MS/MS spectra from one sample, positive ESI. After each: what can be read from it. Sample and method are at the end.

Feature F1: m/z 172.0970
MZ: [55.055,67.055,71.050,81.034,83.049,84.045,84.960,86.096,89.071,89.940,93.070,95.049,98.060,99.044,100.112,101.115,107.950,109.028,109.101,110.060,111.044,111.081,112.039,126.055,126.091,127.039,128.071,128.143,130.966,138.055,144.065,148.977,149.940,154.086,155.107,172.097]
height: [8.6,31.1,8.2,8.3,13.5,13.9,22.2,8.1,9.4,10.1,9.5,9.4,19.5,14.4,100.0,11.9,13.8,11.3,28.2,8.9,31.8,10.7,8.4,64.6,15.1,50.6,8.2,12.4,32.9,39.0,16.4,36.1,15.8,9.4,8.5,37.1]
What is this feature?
Composition C8H14NO3+; not identified further. (p = 0.94). RT = 9.9 min.
Annotated peaks: 55.055 = C4H7+ loss of C4H7NO3; 67.055 = C5H7+ loss of C3H7NO3; 71.050 = C4H7O+ loss of C4H7NO2; 81.034 = C5H5O+ loss of C3H9NO2; 83.049 = C5H7O+ loss of C3H7NO2; 84.045 = C4H6NO+ loss of C4H8O2; 86.096 = C5H12N+ loss of C3H2O3; 93.070 = C7H9+ loss of CH5NO3; 95.049 = C6H7O+ loss of C2H7NO2; 98.060 = C5H8NO+ loss of C3H6O2; 99.044 = C5H7O2+ loss of C3H7NO; 100.112 = C6H14N+ loss of C2O3; 109.028 = C6H5O2+ loss of C2H9NO; 110.060 = C6H8NO+ loss of C2H6O2; 111.044 = C6H7O2+ loss of C2H7NO; 111.081 = C7H11O+ loss of CH3NO2; 112.039 = C5H6NO2+ loss of C3H8O; 126.055 = C6H8NO2+ loss of C2H6O; 126.091 = C7H12NO+ loss of CH2O2; 127.039 = C6H7O3+ loss of C2H7N; 128.071 = C6H10NO2+ loss of C2H4O; 138.055 = C7H8NO2+ loss of CH6O; 144.065 = C6H10NO3+ loss of C2H4; 154.086 = C8H12NO2+ loss of H2O; 172.097 = C8H14NO3+ precursor

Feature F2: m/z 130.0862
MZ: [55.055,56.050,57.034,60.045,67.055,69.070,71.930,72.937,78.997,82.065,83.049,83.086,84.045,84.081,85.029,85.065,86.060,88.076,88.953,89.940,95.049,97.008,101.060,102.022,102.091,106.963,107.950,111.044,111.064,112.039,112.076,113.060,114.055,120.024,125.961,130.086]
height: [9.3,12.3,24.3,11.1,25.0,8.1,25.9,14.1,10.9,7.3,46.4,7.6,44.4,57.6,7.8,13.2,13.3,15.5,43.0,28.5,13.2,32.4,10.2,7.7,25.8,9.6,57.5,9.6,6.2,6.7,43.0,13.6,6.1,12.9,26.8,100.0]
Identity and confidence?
Composition C6H12NO2+; not identified further. (p = 1.00). RT = 9.4 min.
Chance of each structure: Afegostat, OCC1CNCC(O)C1O as [M+H-H2O]+: 0.25; Nipecotic acid, O=C(O)C1CCCNC1 as [M+H]+: 0.14; not listed: 0.61
Annotated peaks: 55.055 = C4H7+ loss of C2H5NO2; 56.050 = C3H6N+ loss of C3H6O2; 57.034 = C3H5O+ loss of C3H7NO; 60.045 = C2H6NO+ loss of C4H6O; 67.055 = C5H7+ loss of CH5NO2; 69.070 = C5H9+ loss of CH3NO2; 82.065 = C5H8N+ loss of CH4O2; 83.049 = C5H7O+ loss of CH5NO; 84.045 = C4H6NO+ loss of C2H6O; 84.081 = C5H10N+ loss of CH2O2; 85.029 = C4H5O2+ loss of C2H7N; 85.065 = C5H9O+ loss of CH3NO; 86.060 = C4H8NO+ loss of C2H4O; 88.076 = C4H10NO+ loss of C2H2O; 95.049 = C6H7O+ loss of H2O + NH3; 101.060 = C5H9O2+ loss of CH3N; 102.091 = C5H12NO+ loss of CO; 112.076 = C6H10NO+ loss of H2O; 113.060 = C6H9O2+ loss of NH3; 114.055 = C5H8NO2+ loss of CH4; 130.086 = C6H12NO2+ precursor

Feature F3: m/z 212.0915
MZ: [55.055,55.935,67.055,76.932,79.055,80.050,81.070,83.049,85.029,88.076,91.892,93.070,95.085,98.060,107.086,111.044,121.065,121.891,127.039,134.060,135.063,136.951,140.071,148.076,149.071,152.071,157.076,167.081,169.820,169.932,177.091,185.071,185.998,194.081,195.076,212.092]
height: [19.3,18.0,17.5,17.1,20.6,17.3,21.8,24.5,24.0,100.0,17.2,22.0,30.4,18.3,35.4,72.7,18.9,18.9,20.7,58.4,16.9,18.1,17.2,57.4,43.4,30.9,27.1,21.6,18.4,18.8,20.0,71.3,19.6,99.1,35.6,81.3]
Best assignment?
Not annotated. RT = 9.0 min

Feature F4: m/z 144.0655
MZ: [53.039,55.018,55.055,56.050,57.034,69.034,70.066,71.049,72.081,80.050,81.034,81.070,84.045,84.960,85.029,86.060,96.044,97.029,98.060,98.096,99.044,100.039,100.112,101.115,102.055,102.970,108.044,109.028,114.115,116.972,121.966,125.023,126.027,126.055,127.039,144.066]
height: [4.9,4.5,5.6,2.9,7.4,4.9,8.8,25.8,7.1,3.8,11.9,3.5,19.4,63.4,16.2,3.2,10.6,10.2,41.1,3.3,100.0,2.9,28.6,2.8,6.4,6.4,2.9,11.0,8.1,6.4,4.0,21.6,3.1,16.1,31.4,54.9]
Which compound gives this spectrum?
Composition C6H10NO3+; not identified further. (p = 0.98). RT = 8.8 min.
Annotated peaks: 53.039 = C4H5+ loss of C2H5NO3; 55.018 = C3H3O+ loss of C3H7NO2; 55.055 = C4H7+ loss of C2H3NO3; 57.034 = C3H5O+ loss of C3H5NO2; 69.034 = C4H5O+ loss of C2H5NO2; 70.066 = C4H8N+ loss of C2H2O3; 71.049 = C4H7O+ loss of C2H3NO2; 72.081 = C4H10N+ loss of C2O3; 81.034 = C5H5O+ loss of CH5NO2; 84.045 = C4H6NO+ loss of C2H4O2; 85.029 = C4H5O2+ loss of C2H5NO; 96.044 = C5H6NO+ loss of CH4O2; 97.029 = C5H5O2+ loss of CH5NO; 98.060 = C5H8NO+ loss of CH2O2; 99.044 = C5H7O2+ loss of CH3NO; 102.055 = C4H8NO2+ loss of C2H2O; 109.028 = C6H5O2+ loss of H2O + NH3; 126.055 = C6H8NO2+ loss of H2O; 127.039 = C6H7O3+ loss of NH3; 144.066 = C6H10NO3+ precursor

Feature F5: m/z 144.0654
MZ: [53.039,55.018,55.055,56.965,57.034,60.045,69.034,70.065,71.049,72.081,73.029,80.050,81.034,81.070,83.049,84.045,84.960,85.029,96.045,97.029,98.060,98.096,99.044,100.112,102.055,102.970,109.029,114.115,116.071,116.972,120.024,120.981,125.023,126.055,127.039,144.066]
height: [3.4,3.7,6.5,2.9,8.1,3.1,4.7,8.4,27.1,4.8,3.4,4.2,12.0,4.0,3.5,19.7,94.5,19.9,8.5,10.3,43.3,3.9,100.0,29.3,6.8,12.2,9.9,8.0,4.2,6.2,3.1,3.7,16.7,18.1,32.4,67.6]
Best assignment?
Composition C6H10NO3+; not identified further. (p = 0.98). RT = 9.2 min.
Annotated peaks: 55.055 = C4H7+ loss of C2H3NO3; 57.034 = C3H5O+ loss of C3H5NO2; 69.034 = C4H5O+ loss of C2H5NO2; 70.065 = C4H8N+ loss of C2H2O3; 71.049 = C4H7O+ loss of C2H3NO2; 72.081 = C4H10N+ loss of C2O3; 80.050 = C5H6N+ loss of CH2O2 + H2O; 81.034 = C5H5O+ loss of CH5NO2; 84.045 = C4H6NO+ loss of C2H4O2; 85.029 = C4H5O2+ loss of C2H5NO; 96.045 = C5H6NO+ loss of CH4O2; 97.029 = C5H5O2+ loss of CH5NO; 98.060 = C5H8NO+ loss of CH2O2; 99.044 = C5H7O2+ loss of CH3NO; 102.055 = C4H8NO2+ loss of C2H2O; 109.029 = C6H5O2+ loss of H2O + NH3; 116.071 = C5H10NO2+ loss of CO; 126.055 = C6H8NO2+ loss of H2O; 127.039 = C6H7O3+ loss of NH3; 144.066 = C6H10NO3+ precursor

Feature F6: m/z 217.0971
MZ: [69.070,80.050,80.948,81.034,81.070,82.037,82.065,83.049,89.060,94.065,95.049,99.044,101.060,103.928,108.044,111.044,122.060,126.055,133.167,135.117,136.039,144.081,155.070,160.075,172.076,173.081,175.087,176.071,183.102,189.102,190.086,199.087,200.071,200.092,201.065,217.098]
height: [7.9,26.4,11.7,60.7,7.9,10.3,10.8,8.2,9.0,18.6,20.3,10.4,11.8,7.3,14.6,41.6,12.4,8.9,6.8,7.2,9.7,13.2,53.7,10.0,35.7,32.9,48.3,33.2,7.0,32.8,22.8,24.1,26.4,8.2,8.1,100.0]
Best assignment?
Composition C12H13N2O2+; not identified further. (p = 0.99). RT = 8.8 min.
Annotated peaks: 69.070 = C5H9+ loss of C7H4N2O2; 80.050 = C5H6N+ loss of C7H7NO2; 81.034 = C5H5O+ loss of C7H8N2O; 81.070 = C6H9+ loss of C6H4N2O2; 82.065 = C5H8N+ loss of C7H5NO2; 83.049 = C5H7O+ loss of C7H6N2O; 94.065 = C6H8N+ loss of C6H5NO2; 95.049 = C6H7O+ loss of C6H6N2O; 99.044 = C5H7O2+ loss of C7H6N2; 101.060 = C5H9O2+ loss of C7H4N2; 108.044 = C6H6NO+ loss of C6H7NO; 111.044 = C6H7O2+ loss of C6H6N2; 122.060 = C7H8NO+ loss of C5H5NO; 126.055 = C6H8NO2+ loss of C6H5N; 136.039 = C7H6NO2+ loss of C5H7N; 144.081 = C10H10N+ loss of C2H3NO2; 160.075 = C10H10NO+ loss of C2H3NO; 172.076 = C11H10NO+ loss of CH3NO; 175.087 = C10H11N2O+ loss of C2H2O; 176.071 = C10H10NO2+ loss of C2H3N; 189.102 = C11H13N2O+ loss of CO; 190.086 = C11H12NO2+ loss of HCN; 199.087 = C12H11N2O+ loss of H2O; 200.071 = C12H10NO2+ loss of NH3; 201.065 = C11H9N2O2+ loss of CH4; 217.098 = C12H13N2O2+ precursor

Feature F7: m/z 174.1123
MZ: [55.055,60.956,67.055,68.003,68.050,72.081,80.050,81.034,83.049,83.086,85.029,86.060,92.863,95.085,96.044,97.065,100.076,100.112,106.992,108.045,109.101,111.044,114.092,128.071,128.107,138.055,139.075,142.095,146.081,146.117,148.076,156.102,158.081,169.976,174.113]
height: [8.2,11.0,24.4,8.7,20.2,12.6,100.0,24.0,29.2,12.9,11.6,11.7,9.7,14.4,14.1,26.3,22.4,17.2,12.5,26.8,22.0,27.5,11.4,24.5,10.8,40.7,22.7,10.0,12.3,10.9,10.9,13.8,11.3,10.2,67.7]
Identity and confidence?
Composition C8H16NO3+; not identified further. (p = 0.98). RT = 9.3 min.
Annotated peaks: 55.055 = C4H7+ loss of C4H9NO3; 67.055 = C5H7+ loss of C3H9NO3; 68.050 = C4H6N+ loss of C4H10O3; 72.081 = C4H10N+ loss of C4H6O3; 80.050 = C5H6N+ loss of C3H10O3; 81.034 = C5H5O+ loss of C3H11NO2; 83.049 = C5H7O+ loss of C3H9NO2; 83.086 = C6H11+ loss of C2H5NO3; 85.029 = C4H5O2+ loss of C4H11NO; 86.060 = C4H8NO+ loss of C4H8O2; 95.085 = C7H11+ loss of CH5NO3; 96.044 = C5H6NO+ loss of C3H10O2; 97.065 = C6H9O+ loss of C2H7NO2; 100.076 = C5H10NO+ loss of C3H6O2; 100.112 = C6H14N+ loss of C2H2O3; 108.045 = C6H6NO+ loss of C2H10O2; 111.044 = C6H7O2+ loss of C2H9NO; 114.092 = C6H12NO+ loss of C2H4O2; 128.071 = C6H10NO2+ loss of C2H6O; 128.107 = C7H14NO+ loss of CH2O2; 139.075 = C8H11O2+ loss of H2O + NH3; 146.081 = C6H12NO3+ loss of C2H4; 146.117 = C7H16NO2+ loss of CO; 156.102 = C8H14NO2+ loss of H2O; 158.081 = C7H12NO3+ loss of CH4; 174.113 = C8H16NO3+ precursor

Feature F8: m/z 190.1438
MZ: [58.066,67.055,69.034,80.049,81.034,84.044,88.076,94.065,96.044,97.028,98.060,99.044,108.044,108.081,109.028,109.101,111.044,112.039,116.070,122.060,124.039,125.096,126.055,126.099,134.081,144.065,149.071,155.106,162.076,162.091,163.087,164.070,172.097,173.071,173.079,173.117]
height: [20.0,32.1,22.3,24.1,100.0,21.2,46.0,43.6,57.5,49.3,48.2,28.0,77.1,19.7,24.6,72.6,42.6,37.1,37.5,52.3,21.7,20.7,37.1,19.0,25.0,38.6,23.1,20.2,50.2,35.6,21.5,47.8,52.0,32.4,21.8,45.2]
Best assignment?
Composition C9H20NO3+; not identified further. (p = 0.94). RT = 9.0 min.
Annotated peaks: 67.055 = C5H7+ loss of C4H13NO3; 69.034 = C4H5O+ loss of C5H15NO2; 81.034 = C5H5O+ loss of C4H15NO2; 97.028 = C5H5O2+ loss of C4H15NO; 99.044 = C5H7O2+ loss of C4H13NO; 109.101 = C8H13+ loss of CH7NO3; 125.096 = C8H13O+ loss of CH7NO2; 155.106 = C9H15O2+ loss of H2O + NH3; 173.117 = C9H17O3+ loss of NH3

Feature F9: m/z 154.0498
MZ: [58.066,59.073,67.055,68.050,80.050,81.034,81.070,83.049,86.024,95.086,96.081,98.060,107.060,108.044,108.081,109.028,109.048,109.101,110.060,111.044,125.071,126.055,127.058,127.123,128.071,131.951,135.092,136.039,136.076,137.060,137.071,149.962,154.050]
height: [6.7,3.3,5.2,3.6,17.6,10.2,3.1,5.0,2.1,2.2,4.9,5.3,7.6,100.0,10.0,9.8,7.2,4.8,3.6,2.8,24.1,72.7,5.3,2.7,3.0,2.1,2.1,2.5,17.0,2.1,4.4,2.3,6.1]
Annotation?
Ion C7H8NO3+, likely [M+H]+ of C7H7NO3; structure open. (p = 0.81). RT = 9.3 min.
Annotated peaks: 67.055 = C5H7+ loss of C2HNO3; 80.050 = C5H6N+ loss of C2H2O3; 81.034 = C5H5O+ loss of C2H3NO2; 83.049 = C5H7O+ loss of C2HNO2; 98.060 = C5H8NO+ loss of C2O2; 108.044 = C6H6NO+ loss of CH2O2; 109.028 = C6H5O2+ loss of CH3NO; 126.055 = C6H8NO2+ loss of CO; 154.050 = C7H8NO3+ precursor

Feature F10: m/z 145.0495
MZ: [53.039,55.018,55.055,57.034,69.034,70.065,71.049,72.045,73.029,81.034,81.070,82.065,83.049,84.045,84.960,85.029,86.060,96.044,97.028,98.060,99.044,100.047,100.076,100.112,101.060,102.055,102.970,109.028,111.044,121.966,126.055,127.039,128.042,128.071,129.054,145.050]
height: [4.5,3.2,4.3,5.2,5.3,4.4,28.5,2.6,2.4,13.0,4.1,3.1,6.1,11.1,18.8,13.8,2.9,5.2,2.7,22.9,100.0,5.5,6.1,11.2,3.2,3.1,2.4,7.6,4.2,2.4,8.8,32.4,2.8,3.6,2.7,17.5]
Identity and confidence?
Composition C6H9O4+; not identified further. (p = 1.00). RT = 9.0 min.
Annotated peaks: 53.039 = C4H5+ loss of C2H4O4; 55.055 = C4H7+ loss of C2H2O4; 57.034 = C3H5O+ loss of C3H4O3; 69.034 = C4H5O+ loss of C2H4O3; 71.049 = C4H7O+ loss of C2H2O3; 81.034 = C5H5O+ loss of CH2O2 + H2O; 83.049 = C5H7O+ loss of CH2O3; 85.029 = C4H5O2+ loss of C2H4O2; 99.044 = C5H7O2+ loss of CH2O2; 109.028 = C6H5O2+ loss of 2 H2O; 127.039 = C6H7O3+ loss of H2O; 145.050 = C6H9O4+ precursor

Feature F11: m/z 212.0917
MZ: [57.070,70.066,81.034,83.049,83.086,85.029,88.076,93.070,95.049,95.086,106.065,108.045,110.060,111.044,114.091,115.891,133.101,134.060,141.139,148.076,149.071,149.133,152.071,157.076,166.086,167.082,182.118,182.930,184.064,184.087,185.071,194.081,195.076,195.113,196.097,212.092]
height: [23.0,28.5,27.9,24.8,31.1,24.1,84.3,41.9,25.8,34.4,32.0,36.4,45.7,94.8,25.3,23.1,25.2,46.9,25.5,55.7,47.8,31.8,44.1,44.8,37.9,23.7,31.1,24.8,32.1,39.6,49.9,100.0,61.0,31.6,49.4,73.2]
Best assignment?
Not annotated. RT = 9.5 min

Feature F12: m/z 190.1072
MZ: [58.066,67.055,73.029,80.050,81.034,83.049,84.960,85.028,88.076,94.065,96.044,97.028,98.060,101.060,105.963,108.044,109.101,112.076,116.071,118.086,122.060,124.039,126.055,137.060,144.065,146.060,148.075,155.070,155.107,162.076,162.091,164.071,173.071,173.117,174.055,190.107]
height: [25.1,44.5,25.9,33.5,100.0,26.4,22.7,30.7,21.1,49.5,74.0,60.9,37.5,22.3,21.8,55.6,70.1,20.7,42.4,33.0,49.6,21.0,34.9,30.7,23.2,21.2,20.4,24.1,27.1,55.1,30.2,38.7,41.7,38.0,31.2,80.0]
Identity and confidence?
No annotation. RT = 9.4 min

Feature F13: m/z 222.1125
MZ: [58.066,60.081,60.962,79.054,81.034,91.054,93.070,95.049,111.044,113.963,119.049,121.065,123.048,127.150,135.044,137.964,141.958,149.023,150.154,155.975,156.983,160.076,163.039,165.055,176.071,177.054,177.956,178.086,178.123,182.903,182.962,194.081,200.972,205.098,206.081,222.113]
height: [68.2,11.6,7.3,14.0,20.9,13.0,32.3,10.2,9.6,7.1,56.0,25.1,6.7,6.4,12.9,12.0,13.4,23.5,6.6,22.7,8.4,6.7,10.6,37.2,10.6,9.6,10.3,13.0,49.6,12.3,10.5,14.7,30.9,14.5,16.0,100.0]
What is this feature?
Composition C12H16NO3+; not identified further. (p = 0.99). RT = 8.6 min.
Annotated peaks: 58.066 = C3H8N+ loss of C9H8O3; 60.081 = C3H10N+ loss of C9H6O3; 79.054 = C6H7+ loss of C6H9NO3; 81.034 = C5H5O+ loss of C7H11NO2; 91.054 = C7H7+ loss of C5H9NO3; 93.070 = C7H9+ loss of C5H7NO3; 95.049 = C6H7O+ loss of C6H9NO2; 111.044 = C6H7O2+ loss of C6H9NO; 119.049 = C8H7O+ loss of C4H9NO2; 121.065 = C8H9O+ loss of C4H7NO2; 135.044 = C8H7O2+ loss of C4H9NO; 149.023 = C8H5O3+ loss of C4H11N; 160.076 = C10H10NO+ loss of C2H6O2; 163.039 = C9H7O3+ loss of C3H9N; 165.055 = C9H9O3+ loss of C3H7N; 176.071 = C10H10NO2+ loss of C2H6O; 177.054 = C10H9O3+ loss of C2H7N; 178.086 = C10H12NO2+ loss of C2H4O; 178.123 = C11H16NO+ loss of CO2; 194.081 = C10H12NO3+ loss of C2H4; 206.081 = C11H12NO3+ loss of CH4; 222.113 = C12H16NO3+ precursor

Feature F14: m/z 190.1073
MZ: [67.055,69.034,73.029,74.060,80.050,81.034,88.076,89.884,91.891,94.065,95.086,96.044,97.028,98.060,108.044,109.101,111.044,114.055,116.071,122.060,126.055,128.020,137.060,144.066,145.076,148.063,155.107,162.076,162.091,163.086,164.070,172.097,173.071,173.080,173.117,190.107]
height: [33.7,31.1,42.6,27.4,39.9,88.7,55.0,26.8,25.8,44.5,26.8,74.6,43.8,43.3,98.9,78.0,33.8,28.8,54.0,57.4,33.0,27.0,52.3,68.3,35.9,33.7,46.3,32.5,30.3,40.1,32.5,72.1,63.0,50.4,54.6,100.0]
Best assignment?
Unassigned. RT = 9.8 min

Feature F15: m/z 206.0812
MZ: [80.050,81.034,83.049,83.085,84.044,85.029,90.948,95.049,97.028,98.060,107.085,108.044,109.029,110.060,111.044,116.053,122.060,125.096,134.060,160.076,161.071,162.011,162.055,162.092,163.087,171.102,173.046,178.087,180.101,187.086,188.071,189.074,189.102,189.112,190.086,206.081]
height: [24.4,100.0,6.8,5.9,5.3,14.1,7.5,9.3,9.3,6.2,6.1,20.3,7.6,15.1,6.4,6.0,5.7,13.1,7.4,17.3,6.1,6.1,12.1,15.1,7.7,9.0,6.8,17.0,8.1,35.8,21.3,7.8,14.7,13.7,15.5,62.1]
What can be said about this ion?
Composition C11H12NO3+; not identified further. (p = 0.99). RT = 8.8 min.
Annotated peaks: 80.050 = C5H6N+ loss of C6H6O3; 81.034 = C5H5O+ loss of C6H7NO2; 83.049 = C5H7O+ loss of C6H5NO2; 84.044 = C4H6NO+ loss of C7H6O2; 85.029 = C4H5O2+ loss of C7H7NO; 95.049 = C6H7O+ loss of C5H5NO2; 97.028 = C5H5O2+ loss of C6H7NO; 98.060 = C5H8NO+ loss of C6H4O2; 107.085 = C8H11+ loss of C3HNO3; 108.044 = C6H6NO+ loss of C5H6O2; 109.029 = C6H5O2+ loss of C5H7NO; 110.060 = C6H8NO+ loss of C5H4O2; 111.044 = C6H7O2+ loss of C5H5NO; 122.060 = C7H8NO+ loss of C4H4O2; 134.060 = C8H8NO+ loss of C3H4O2; 160.076 = C10H10NO+ loss of CH2O2; 162.055 = C9H8NO2+ loss of C2H4O; 162.092 = C10H12NO+ loss of CO2; 178.087 = C10H12NO2+ loss of CO; 188.071 = C11H10NO2+ loss of H2O; 206.081 = C11H12NO3+ precursor

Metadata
Species: Homo sapiens
Acquired on: Q Exactive
Study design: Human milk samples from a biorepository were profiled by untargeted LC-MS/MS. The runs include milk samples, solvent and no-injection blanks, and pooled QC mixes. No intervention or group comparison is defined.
Sample: material: human milk
Keywords: Human milk, Breastmilk
